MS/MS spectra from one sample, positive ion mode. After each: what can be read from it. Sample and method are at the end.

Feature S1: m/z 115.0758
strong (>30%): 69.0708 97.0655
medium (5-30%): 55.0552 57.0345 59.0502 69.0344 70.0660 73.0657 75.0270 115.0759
Likely formula C6H10O2 ([M+H]+, ion C6H11O2+). Class: Lactones. tR 15.5 min.
Annotated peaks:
  m/z 55.0552 C4H7+ (loss of C2H4O2)
  m/z 57.0345 C3H5O+ (loss of C3H6O)
  m/z 59.0502 C3H7O+ (loss of C3H4O)
  m/z 69.0344 C4H5O+ (loss of C2H6O)
  m/z 69.0708 C5H9+ (loss of CH2O2)
  m/z 73.0657 C4H9O+ (loss of C2H2O)
  m/z 97.0655 C6H9O+ (loss of H2O)
  m/z 115.0759 C6H11O2+ precursor

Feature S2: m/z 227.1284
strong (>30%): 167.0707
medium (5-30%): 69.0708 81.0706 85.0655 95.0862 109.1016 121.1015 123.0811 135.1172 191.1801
The ion is C12H19O4+. tR 15.5 min.
Annotated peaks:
  m/z 69.0708 C5H9+ (loss of C7H10O4)
  m/z 81.0706 C6H9+ (loss of C6H10O4)
  m/z 85.0655 C5H9O+ (loss of C7H10O3)
  m/z 95.0862 C7H11+ (loss of C5H8O4)
  m/z 109.1016 C8H13+ (loss of C4H6O4)
  m/z 121.1015 C9H13+ (loss of C3H6O4)
  m/z 123.0811 C8H11O+ (loss of C4H8O3)
  m/z 135.1172 C10H15+ (loss of C2H4O4)
  m/z 167.0707 C9H11O3+ (loss of C3H8O)

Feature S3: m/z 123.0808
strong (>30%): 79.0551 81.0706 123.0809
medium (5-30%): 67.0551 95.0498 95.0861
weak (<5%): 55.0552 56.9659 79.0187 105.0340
The ion is C8H11O+. tR 15.5 min.
Annotated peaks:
  m/z 67.0551 C5H7+ (loss of C3H4O)
  m/z 79.0187 C5H3O+ (loss of C3H8)
  m/z 79.0551 C6H7+ (loss of C2H4O)
  m/z 81.0706 C6H9+ (loss of C2H2O)
  m/z 95.0498 C6H7O+ (loss of C2H4)
  m/z 95.0861 C7H11+ (loss of CO)
  m/z 123.0809 C8H11O+ precursor

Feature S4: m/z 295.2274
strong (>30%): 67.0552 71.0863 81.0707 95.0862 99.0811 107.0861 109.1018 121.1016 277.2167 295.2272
The ion is C18H31O3+. tR 15.5 min.
Annotated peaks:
  m/z 67.0552 C5H7+
  m/z 71.0863 C5H11+
  m/z 81.0707 C6H9+
  m/z 95.0862 C7H11+
  m/z 99.0811 C6H11O+ (loss of C12H20O2)
  m/z 107.0861 C8H11+ (loss of C10H20O3)
  m/z 109.1018 C8H13+ (loss of C10H18O3)
  m/z 121.1016 C9H13+ (loss of C9H18O3)
  m/z 277.2167 C18H29O2+ (loss of H2O)
  m/z 295.2272 C18H31O3+ precursor

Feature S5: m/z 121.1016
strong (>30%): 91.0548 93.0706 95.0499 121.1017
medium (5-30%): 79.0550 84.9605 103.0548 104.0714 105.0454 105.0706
The ion is C9H13+. tR 15.5 min.
Annotated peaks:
  m/z 79.0550 C6H7+ (loss of C3H6)
  m/z 91.0548 C7H7+ (loss of C2H6)
  m/z 93.0706 C7H9+ (loss of C2H4)
  m/z 105.0706 C8H9+ (loss of CH4)
  m/z 121.1017 C9H13+ precursor
Candidates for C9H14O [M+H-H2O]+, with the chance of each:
  2-methylocta-3,5,7-trien-2-ol, C=CC=CC=CC(C)(C)O: 0.13
  nona-3,5,7-trien-2-ol, CC=CC=CC=CC(C)O: 0.09
  2,6-dimethylhept-5-en-3-yn-2-ol, CC(C)=CC#CC(C)(C)O: 0.04
  none of these: 0.74

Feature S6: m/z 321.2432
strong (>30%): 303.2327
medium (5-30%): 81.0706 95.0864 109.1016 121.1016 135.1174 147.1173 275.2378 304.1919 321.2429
The ion is C20H33O3+. tR 15.5 min.
Annotated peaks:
  m/z 81.0706 C6H9+
  m/z 95.0864 C7H11+
  m/z 109.1016 C8H13+
  m/z 121.1016 C9H13+
  m/z 135.1174 C10H15+ (loss of C10H18O3)
  m/z 147.1173 C11H15+ (loss of C9H18O3)
  m/z 275.2378 C19H31O+ (loss of CH2O2)
  m/z 303.2327 C20H31O2+ (loss of H2O)
  m/z 321.2429 C20H33O3+ precursor

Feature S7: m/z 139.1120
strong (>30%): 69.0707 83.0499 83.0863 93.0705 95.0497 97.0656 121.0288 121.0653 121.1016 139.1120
The ion is C9H15O+. tR 15.6 min.
Annotated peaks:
  m/z 69.0707 C5H9+ (loss of C4H6O)
  m/z 83.0499 C5H7O+ (loss of C4H8)
  m/z 83.0863 C6H11+ (loss of C3H4O)
  m/z 93.0705 C7H9+ (loss of C2H6O)
  m/z 95.0497 C6H7O+ (loss of C3H8)
  m/z 97.0656 C6H9O+ (loss of C3H6)
  m/z 121.1016 C9H13+ (loss of H2O)
  m/z 139.1120 C9H15O+ precursor

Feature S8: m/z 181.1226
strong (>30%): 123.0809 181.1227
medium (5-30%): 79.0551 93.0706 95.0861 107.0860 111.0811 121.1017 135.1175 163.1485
The ion is C11H17O2+. tR 15.5 min.
Annotated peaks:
  m/z 79.0551 C6H7+ (loss of C5H10O2)
  m/z 93.0706 C7H9+ (loss of C4H8O2)
  m/z 95.0861 C7H11+ (loss of C4H6O2)
  m/z 107.0860 C8H11+ (loss of C3H6O2)
  m/z 111.0811 C7H11O+ (loss of C4H6O)
  m/z 121.1017 C9H13+ (loss of C2H4O2)
  m/z 123.0809 C8H11O+ (loss of C3H6O)
  m/z 135.1175 C10H15+ (loss of CH2O2)
  m/z 181.1227 C11H17O2+ precursor

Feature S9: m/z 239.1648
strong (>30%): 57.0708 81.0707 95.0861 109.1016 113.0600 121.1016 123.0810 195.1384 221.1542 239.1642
The ion is C14H23O3+. tR 15.5 min.
Annotated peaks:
  m/z 57.0708 C4H9+ (loss of C10H14O3)
  m/z 81.0707 C6H9+ (loss of C8H14O3)
  m/z 95.0861 C7H11+ (loss of C7H12O3)
  m/z 109.1016 C8H13+ (loss of C6H10O3)
  m/z 113.0600 C6H9O2+ (loss of C8H14O)
  m/z 121.1016 C9H13+ (loss of C5H10O3)
  m/z 123.0810 C8H11O+ (loss of C6H12O2)
  m/z 195.1384 C12H19O2+ (loss of C2H4O)
  m/z 221.1542 C14H21O2+ (loss of H2O)
  m/z 239.1642 C14H23O3+ precursor

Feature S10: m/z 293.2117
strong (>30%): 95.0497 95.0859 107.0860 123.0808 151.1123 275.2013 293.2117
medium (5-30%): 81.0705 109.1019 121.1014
The ion is C18H29O3+. tR 15.5 min.
Annotated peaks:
  m/z 81.0705 C6H9+
  m/z 95.0497 C6H7O+ (loss of C12H22O2)
  m/z 95.0859 C7H11+ (loss of C11H18O3)
  m/z 107.0860 C8H11+ (loss of C10H18O3)
  m/z 109.1019 C8H13+ (loss of C10H16O3)
  m/z 121.1014 C9H13+ (loss of C9H16O3)
  m/z 123.0808 C8H11O+ (loss of C10H18O2)
  m/z 151.1123 C10H15O+ (loss of C8H14O2)
  m/z 275.2013 C18H27O2+ (loss of H2O)
  m/z 293.2117 C18H29O3+ precursor

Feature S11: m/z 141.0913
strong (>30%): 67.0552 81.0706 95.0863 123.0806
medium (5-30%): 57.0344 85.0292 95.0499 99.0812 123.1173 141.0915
Likely formula C8H12O2 ([M+H]+, ion C8H13O2+). tR 15.5 min.
Annotated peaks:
  m/z 57.0344 C3H5O+ (loss of C5H8O)
  m/z 67.0552 C5H7+ (loss of C3H6O2)
  m/z 81.0706 C6H9+ (loss of C2H4O2)
  m/z 85.0292 C4H5O2+ (loss of C4H8)
  m/z 95.0499 C6H7O+ (loss of C2H6O)
  m/z 95.0863 C7H11+ (loss of CH2O2)
  m/z 99.0812 C6H11O+ (loss of C2H2O)
  m/z 123.0806 C8H11O+ (loss of H2O)
  m/z 141.0915 C8H13O2+ precursor

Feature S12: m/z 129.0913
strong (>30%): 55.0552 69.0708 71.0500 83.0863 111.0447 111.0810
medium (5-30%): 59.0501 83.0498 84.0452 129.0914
Likely formula C7H12O2 ([M+H]+, ion C7H13O2+). tR 15.6 min.
Annotated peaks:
  m/z 55.0552 C4H7+ (loss of C3H6O2)
  m/z 59.0501 C3H7O+ (loss of C4H6O)
  m/z 69.0708 C5H9+ (loss of C2H4O2)
  m/z 71.0500 C4H7O+ (loss of C3H6O)
  m/z 83.0498 C5H7O+ (loss of C2H6O)
  m/z 83.0863 C6H11+ (loss of CH2O2)
  m/z 111.0810 C7H11O+ (loss of H2O)
  m/z 129.0914 C7H13O2+ precursor

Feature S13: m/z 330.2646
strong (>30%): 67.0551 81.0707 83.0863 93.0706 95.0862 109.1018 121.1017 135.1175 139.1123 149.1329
Likely formula C18H32O4 ([M+NH4]+, ion C18H36NO4+). tR 15.5 min.
Annotated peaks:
  m/z 67.0551 C5H7+
  m/z 81.0707 C6H9+
  m/z 83.0863 C6H11+
  m/z 93.0706 C7H9+
  m/z 95.0862 C7H11+
  m/z 109.1018 C8H13+
  m/z 121.1017 C9H13+
  m/z 135.1175 C10H15+ (loss of C8H21NO4)
  m/z 139.1123 C9H15O+ (loss of C9H21NO3)
  m/z 149.1329 C11H17+ (loss of C7H19NO4)

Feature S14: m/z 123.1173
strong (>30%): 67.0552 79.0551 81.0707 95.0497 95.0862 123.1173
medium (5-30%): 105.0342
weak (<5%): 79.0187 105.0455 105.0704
The ion is C9H15+. tR 15.5 min.
Annotated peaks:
  m/z 67.0552 C5H7+ (loss of C4H8)
  m/z 79.0551 C6H7+ (loss of C3H8)
  m/z 81.0707 C6H9+ (loss of C3H6)
  m/z 95.0862 C7H11+ (loss of C2H4)
  m/z 123.1173 C9H15+ precursor

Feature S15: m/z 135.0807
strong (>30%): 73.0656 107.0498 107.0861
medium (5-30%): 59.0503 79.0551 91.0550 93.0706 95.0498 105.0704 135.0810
The ion is C9H11O+. tR 15.6 min.
Annotated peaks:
  m/z 59.0503 C3H7O+ (loss of C6H4)
  m/z 79.0551 C6H7+ (loss of C3H4O)
  m/z 91.0550 C7H7+ (loss of C2H4O)
  m/z 93.0706 C7H9+ (loss of C2H2O)
  m/z 95.0498 C6H7O+ (loss of C3H4)
  m/z 105.0704 C8H9+ (loss of CH2O)
  m/z 107.0498 C7H7O+ (loss of C2H4)
  m/z 107.0861 C8H11+ (loss of CO)
  m/z 135.0810 C9H11O+ precursor

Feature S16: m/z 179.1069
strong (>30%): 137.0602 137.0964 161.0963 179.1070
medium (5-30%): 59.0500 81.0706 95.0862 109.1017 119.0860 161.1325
The ion is C11H15O2+. tR 15.6 min.
Annotated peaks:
  m/z 59.0500 C3H7O+ (loss of C8H8O)
  m/z 81.0706 C6H9+ (loss of C5H6O2)
  m/z 95.0862 C7H11+ (loss of C4H4O2)
  m/z 109.1017 C8H13+ (loss of C3H2O2)
  m/z 119.0860 C9H11+ (loss of C2H4O2)
  m/z 137.0602 C8H9O2+ (loss of C3H6)
  m/z 137.0964 C9H13O+ (loss of C2H2O)
  m/z 161.0963 C11H13O+ (loss of H2O)
  m/z 179.1070 C11H15O2+ precursor

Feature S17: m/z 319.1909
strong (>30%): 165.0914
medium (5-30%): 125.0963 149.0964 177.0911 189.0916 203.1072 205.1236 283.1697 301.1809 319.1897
The ion is C19H27O4+. tR 15.6 min.
Annotated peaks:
  m/z 125.0963 C8H13O+ (loss of C11H14O3)
  m/z 149.0964 C10H13O+ (loss of C9H14O3)
  m/z 165.0914 C10H13O2+ (loss of C9H14O2)
  m/z 177.0911 C11H13O2+ (loss of C8H14O2)
  m/z 189.0916 C12H13O2+ (loss of C7H14O2)
  m/z 203.1072 C13H15O2+ (loss of C6H12O2)
  m/z 205.1236 C13H17O2+ (loss of C6H10O2)
  m/z 283.1697 C19H23O2+ (loss of 2 H2O)
  m/z 301.1809 C19H25O3+ (loss of H2O)
  m/z 319.1897 C19H27O4+ precursor

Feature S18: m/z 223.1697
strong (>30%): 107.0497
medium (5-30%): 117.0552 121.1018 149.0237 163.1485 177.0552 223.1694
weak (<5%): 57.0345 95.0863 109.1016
The ion is C14H23O2+. May be an in-source fragment. tR 15.4 min.
Annotated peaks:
  m/z 57.0345 C3H5O+ (loss of C11H18O)
  m/z 107.0497 C7H7O+ (loss of C7H16O)
  m/z 109.1016 C8H13+ (loss of C6H10O2)
  m/z 121.1018 C9H13+ (loss of C5H10O2)
  m/z 163.1485 C12H19+ (loss of C2H4O2)
  m/z 223.1694 C14H23O2+ precursor

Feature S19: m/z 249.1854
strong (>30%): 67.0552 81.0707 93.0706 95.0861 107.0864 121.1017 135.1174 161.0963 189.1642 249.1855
The ion is C16H25O2+. tR 15.6 min.
Annotated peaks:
  m/z 67.0552 C5H7+ (loss of C11H18O2)
  m/z 81.0707 C6H9+ (loss of C10H16O2)
  m/z 93.0706 C7H9+ (loss of C9H16O2)
  m/z 95.0861 C7H11+ (loss of C9H14O2)
  m/z 107.0864 C8H11+ (loss of C8H14O2)
  m/z 121.1017 C9H13+ (loss of C7H12O2)
  m/z 135.1174 C10H15+ (loss of C6H10O2)
  m/z 161.0963 C11H13O+ (loss of C5H12O)
  m/z 189.1642 C14H21+ (loss of C2H4O2)
  m/z 249.1855 C16H25O2+ precursor

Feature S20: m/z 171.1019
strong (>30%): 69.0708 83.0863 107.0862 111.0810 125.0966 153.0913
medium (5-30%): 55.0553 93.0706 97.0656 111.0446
Likely formula C9H14O3 ([M+H]+, ion C9H15O3+). tR 15.6 min.
Annotated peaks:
  m/z 55.0553 C4H7+ (loss of C5H8O3)
  m/z 69.0708 C5H9+ (loss of C4H6O3)
  m/z 83.0863 C6H11+ (loss of C3H4O3)
  m/z 93.0706 C7H9+ (loss of C2H6O3)
  m/z 97.0656 C6H9O+ (loss of C3H6O2)
  m/z 107.0862 C8H11+ (loss of CH2O2 + H2O)
  m/z 111.0446 C6H7O2+ (loss of C3H8O)
  m/z 111.0810 C7H11O+ (loss of C2H4O2)
  m/z 125.0966 C8H13O+ (loss of CH2O2)
  m/z 153.0913 C9H13O2+ (loss of H2O)
Candidates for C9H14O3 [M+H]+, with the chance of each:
  4-hydroxybut-2-enyl 2-methylbut-2-enoate, CC=C(C)C(=O)OCC=CCO: 0.18
  [(Z)-hex-2-enyl] 2-oxopropanoate, CCCC=CCOC(=O)C(C)=O: 0.04
  none of these: 0.78

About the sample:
Sample origin: Mus musculus
MS platform: Q-Exactive
Study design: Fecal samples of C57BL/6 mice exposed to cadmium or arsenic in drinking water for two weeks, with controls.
Sample: material: feces; time: 2 weeks exposure; strain: C57BL/6; method: nanoLC Q-Exactive positive DDA; medium: drinking water
Study: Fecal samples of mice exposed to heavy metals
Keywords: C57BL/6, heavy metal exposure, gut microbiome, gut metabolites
